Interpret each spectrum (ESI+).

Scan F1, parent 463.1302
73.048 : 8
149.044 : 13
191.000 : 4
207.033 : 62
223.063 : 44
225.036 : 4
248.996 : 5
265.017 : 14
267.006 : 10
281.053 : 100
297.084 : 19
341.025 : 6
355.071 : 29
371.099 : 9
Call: No confident match or formula. It comes off at 8.1 min.

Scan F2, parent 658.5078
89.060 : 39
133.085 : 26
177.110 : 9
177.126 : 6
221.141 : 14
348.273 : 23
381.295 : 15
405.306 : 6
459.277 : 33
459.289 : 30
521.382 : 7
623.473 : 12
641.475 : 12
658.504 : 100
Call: Ion formula C33H72NO11+; adduct and structure open. Estimated probability 0.94. It comes off at 8.1 min.
Fragment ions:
- 89.060: C4H9O2+
- 133.085: C6H13O3+
- 177.126: C12H17O+
- 459.277: C20H43O11+
- 623.473: C33H67O10+

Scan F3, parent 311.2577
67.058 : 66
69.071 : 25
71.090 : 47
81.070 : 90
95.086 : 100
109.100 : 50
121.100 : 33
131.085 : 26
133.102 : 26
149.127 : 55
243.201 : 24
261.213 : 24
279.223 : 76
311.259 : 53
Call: Ion formula C19H35O3+; adduct and structure open. Estimated probability 0.96. It comes off at 8.1 min.
Fragment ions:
- 69.071: C5H9+
- 81.070: C6H9+
- 95.086: C7H11+
- 109.100: C8H13+
- 121.100: C9H13+
- 131.085: C10H11+
- 133.102: C10H13+
- 311.259: C19H35O3+ (precursor)

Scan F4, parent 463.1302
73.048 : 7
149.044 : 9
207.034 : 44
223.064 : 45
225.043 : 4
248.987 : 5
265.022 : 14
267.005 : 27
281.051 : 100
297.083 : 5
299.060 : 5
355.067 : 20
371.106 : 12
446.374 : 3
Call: Unknown. It comes off at 8.1 min.

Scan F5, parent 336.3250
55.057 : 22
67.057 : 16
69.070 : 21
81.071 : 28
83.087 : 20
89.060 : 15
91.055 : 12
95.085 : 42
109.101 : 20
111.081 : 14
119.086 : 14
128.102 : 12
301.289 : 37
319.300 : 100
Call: Ion formula C22H42NO+; adduct and structure open. Estimated probability 0.99. It comes off at 8.1 min.
Fragment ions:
- 69.070: C5H9+
- 81.071: C6H9+
- 83.087: C6H11+
- 91.055: C7H7+
- 95.085: C7H11+
- 109.101: C8H13+
- 111.081: C7H11O+
- 119.086: C9H11+
- 301.289: C22H37+
- 319.300: C22H39O+

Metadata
MS platform: TripleTOF 5600
This injection: run type: pooled QC; method: positive mode, TripleTOF 5600
Study: Nitrogen deposition soil samples
